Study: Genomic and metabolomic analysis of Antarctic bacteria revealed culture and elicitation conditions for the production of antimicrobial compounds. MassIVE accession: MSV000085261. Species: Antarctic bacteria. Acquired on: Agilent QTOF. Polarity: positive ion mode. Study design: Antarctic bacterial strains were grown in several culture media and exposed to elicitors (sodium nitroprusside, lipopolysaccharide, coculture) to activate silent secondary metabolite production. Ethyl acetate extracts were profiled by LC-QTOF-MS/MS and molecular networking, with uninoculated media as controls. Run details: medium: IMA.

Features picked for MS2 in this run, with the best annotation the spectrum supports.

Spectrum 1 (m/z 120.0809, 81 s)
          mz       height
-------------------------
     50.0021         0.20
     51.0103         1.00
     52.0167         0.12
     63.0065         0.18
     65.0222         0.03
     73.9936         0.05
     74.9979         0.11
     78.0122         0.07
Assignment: Composition C8H10N+; not identified further.

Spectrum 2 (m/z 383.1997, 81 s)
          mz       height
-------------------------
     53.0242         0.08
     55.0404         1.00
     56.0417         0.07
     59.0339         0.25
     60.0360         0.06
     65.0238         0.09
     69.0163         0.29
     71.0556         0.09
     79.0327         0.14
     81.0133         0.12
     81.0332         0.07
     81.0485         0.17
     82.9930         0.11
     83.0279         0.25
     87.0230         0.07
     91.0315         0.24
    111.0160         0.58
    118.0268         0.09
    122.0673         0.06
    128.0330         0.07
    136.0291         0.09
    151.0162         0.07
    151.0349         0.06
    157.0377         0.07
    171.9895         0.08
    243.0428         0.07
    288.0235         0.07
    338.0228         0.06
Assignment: Unknown.

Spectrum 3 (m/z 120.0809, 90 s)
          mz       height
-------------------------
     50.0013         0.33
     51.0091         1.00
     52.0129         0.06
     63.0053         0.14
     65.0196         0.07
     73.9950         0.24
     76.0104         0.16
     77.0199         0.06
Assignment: Composition C8H10N+; not identified further.

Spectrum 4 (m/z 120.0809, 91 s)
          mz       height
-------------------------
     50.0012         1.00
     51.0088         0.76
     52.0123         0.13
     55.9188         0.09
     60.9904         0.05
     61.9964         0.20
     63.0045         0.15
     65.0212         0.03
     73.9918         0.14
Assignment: Composition C8H10N+; not identified further.

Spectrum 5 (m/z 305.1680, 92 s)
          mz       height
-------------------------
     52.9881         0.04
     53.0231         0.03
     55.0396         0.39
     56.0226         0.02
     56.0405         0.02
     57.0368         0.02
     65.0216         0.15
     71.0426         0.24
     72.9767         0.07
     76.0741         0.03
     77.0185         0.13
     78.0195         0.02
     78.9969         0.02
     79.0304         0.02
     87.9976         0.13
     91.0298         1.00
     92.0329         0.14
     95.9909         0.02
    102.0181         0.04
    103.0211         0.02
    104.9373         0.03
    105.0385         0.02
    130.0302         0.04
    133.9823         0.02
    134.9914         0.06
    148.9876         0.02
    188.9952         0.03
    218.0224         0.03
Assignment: Unassigned.

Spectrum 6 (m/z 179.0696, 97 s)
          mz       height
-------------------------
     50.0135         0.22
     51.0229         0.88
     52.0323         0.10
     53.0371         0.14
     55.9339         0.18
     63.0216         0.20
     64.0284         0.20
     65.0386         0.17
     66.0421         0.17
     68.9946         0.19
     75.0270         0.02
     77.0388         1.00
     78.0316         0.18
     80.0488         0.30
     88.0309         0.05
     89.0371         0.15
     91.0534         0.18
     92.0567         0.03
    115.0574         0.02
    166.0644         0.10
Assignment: Composition C10H11O3+; not identified further.

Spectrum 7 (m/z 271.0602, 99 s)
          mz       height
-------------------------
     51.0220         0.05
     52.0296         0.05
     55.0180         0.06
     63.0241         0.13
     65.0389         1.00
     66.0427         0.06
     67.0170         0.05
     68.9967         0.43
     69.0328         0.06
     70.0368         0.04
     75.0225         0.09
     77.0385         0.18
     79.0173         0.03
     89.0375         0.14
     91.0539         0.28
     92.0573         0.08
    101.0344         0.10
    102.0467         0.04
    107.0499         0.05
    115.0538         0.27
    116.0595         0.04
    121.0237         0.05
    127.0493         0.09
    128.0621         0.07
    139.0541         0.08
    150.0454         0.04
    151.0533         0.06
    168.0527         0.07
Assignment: Composition C15H11O5+; not identified further.

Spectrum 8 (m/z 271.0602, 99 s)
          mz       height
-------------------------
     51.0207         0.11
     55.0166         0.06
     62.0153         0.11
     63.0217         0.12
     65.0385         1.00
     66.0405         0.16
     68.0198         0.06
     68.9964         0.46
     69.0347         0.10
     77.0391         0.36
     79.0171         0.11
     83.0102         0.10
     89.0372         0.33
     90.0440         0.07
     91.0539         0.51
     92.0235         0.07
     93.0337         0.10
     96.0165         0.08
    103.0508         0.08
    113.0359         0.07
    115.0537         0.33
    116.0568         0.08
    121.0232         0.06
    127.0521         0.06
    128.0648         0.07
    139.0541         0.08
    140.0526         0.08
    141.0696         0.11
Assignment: Composition C15H11O5+; not identified further.

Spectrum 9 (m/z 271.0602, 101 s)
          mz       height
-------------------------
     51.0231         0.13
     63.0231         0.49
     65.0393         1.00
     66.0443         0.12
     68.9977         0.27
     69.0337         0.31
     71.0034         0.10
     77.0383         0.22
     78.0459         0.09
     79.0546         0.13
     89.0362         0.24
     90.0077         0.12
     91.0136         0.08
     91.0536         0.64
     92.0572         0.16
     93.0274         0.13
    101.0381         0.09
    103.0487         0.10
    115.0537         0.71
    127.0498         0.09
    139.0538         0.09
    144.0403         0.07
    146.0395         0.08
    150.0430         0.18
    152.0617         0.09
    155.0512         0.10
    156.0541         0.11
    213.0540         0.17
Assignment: Composition C15H11O5+; not identified further.

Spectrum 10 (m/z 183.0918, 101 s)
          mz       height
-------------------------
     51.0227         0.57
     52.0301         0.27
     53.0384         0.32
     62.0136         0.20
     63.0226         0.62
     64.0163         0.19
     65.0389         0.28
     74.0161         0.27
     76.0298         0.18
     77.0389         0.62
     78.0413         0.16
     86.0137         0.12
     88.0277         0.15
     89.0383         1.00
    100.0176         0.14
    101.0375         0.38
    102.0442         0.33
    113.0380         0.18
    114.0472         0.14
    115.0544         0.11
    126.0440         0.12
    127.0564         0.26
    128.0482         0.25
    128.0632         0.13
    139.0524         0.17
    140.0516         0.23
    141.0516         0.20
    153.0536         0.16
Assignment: Ion C12H11N2+, likely [M+H]+ of C12H10N2; structure open.
Candidates for C12H10N2 [M+H]+, with the chance of each: 7% 5,10-dihydrophenazine, c1ccc2c(c1)Nc1ccccc1N2; 5% 9H-carbazol-3-amine, Nc1ccc2[nH]c3ccccc3c2c1; 88% other

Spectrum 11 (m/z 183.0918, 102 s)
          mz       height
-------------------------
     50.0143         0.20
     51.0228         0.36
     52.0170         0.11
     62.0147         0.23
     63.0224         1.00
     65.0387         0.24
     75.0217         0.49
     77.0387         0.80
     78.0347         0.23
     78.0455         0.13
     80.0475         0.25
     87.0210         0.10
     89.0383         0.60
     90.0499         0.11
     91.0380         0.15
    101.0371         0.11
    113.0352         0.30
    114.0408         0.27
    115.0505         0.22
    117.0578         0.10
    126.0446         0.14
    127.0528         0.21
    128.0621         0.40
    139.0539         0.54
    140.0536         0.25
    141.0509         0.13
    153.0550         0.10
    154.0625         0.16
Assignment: Ion C12H11N2+, likely [M+H]+ of C12H10N2; structure open.
Candidates for C12H10N2 [M+H]+, with the chance of each: 7% 5,10-dihydrophenazine, c1ccc2c(c1)Nc1ccccc1N2; 5% 9H-carbazol-3-amine, Nc1ccc2[nH]c3ccccc3c2c1; 88% other

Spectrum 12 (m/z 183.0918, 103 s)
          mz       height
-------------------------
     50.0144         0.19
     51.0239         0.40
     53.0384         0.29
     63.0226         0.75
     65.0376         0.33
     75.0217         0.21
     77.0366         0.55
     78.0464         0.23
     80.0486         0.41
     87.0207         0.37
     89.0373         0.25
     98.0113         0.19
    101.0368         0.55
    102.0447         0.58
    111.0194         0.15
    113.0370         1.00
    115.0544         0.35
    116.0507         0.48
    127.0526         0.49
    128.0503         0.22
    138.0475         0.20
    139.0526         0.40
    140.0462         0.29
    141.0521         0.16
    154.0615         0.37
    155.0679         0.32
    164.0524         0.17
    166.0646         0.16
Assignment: Ion C12H11N2+, likely [M+H]+ of C12H10N2; structure open.

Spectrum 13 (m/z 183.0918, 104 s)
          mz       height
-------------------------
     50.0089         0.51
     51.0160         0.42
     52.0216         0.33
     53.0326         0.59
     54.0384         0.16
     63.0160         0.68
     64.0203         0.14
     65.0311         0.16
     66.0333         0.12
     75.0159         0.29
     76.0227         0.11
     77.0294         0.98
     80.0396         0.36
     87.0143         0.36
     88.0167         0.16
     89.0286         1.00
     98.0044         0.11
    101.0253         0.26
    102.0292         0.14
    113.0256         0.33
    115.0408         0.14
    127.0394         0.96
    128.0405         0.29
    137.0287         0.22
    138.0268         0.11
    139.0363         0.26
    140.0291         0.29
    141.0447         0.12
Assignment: Unassigned.

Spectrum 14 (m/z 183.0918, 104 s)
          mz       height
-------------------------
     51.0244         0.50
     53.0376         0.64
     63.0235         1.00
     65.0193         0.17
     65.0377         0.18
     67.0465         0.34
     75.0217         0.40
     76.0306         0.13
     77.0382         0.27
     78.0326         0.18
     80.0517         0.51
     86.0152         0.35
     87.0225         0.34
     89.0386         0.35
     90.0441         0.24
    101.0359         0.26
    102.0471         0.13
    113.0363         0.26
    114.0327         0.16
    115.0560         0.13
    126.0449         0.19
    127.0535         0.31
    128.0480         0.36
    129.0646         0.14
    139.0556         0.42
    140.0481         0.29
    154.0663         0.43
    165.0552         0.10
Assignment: Ion C12H11N2+, likely [M+H]+ of C12H10N2; structure open.
Candidates for C12H10N2 [M+H]+, with the chance of each: 7% 5,10-dihydrophenazine, c1ccc2c(c1)Nc1ccccc1N2; 5% 9H-carbazol-3-amine, Nc1ccc2[nH]c3ccccc3c2c1; 88% other

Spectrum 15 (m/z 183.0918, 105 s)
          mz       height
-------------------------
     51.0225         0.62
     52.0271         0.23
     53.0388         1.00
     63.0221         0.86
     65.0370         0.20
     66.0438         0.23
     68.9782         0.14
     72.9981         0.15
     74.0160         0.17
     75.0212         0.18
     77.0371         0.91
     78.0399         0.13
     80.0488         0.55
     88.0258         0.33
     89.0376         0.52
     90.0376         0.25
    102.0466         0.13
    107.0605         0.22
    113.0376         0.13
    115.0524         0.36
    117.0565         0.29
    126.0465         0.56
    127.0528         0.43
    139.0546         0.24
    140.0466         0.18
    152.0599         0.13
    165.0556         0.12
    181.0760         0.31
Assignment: Ion C12H11N2+, likely [M+H]+ of C12H10N2; structure open.
Candidates for C12H10N2 [M+H]+, with the chance of each: 25% 5,10-dihydrophenazine, c1ccc2c(c1)Nc1ccccc1N2; 4% 4-N-phenylcyclohexa-2,5-diene-1,4-diimine, N=C1C=CC(=Nc2ccccc2)C=C1; 4% 9H-carbazol-3-amine, Nc1ccc2[nH]c3ccccc3c2c1; 67% other

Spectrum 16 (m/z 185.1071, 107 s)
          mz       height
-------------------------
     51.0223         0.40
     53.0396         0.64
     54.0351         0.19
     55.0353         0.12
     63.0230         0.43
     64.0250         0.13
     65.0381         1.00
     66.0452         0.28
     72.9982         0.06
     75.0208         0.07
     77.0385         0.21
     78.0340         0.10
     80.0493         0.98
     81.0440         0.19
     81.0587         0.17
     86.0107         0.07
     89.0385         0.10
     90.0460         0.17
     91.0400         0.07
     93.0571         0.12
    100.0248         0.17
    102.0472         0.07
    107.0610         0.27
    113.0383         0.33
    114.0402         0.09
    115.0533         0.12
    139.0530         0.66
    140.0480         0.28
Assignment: Ion C12H13N2+, likely [M+H]+ of C12H12N2; structure open.

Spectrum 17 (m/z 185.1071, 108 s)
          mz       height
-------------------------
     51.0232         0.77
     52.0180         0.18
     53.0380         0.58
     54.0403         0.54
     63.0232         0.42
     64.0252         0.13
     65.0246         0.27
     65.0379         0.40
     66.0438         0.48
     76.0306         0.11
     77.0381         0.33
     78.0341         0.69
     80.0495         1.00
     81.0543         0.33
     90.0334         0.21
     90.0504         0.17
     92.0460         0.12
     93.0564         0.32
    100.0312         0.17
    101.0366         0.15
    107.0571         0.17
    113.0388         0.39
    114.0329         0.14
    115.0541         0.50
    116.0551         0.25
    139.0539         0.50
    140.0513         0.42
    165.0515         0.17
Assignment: Ion C12H13N2+, likely [M+H]+ of C12H12N2; structure open.

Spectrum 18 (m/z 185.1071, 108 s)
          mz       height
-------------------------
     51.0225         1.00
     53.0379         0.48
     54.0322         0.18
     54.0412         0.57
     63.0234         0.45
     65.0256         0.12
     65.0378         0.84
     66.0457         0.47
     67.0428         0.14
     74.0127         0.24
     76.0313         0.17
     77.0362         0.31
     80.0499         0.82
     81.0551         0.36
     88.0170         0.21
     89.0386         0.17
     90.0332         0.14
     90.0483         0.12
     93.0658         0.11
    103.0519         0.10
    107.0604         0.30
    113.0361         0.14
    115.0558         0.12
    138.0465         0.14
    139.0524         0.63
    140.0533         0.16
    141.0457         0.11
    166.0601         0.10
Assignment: Ion C12H13N2+, likely [M+H]+ of C12H12N2; structure open.

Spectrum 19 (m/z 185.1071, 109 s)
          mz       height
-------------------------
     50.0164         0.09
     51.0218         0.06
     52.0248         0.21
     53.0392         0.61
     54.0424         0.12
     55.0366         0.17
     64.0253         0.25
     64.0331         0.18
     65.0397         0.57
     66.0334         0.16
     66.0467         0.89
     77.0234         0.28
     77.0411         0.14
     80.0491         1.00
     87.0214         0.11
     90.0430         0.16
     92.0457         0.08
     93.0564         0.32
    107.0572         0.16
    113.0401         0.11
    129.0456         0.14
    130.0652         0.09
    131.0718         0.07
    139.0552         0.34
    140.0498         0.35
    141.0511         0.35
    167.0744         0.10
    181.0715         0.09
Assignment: Ion C12H13N2+, likely [M+H]+ of C12H12N2; structure open.

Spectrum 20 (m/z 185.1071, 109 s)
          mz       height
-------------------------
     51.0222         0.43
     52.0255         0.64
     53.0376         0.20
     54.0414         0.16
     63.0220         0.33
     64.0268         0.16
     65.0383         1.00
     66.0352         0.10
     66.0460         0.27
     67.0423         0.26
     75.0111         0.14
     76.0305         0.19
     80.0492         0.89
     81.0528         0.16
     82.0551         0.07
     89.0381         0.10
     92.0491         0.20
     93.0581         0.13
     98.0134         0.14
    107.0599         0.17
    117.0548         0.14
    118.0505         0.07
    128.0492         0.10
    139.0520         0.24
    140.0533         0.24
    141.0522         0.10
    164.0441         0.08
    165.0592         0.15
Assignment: Ion C12H13N2+, likely [M+H]+ of C12H12N2; structure open.
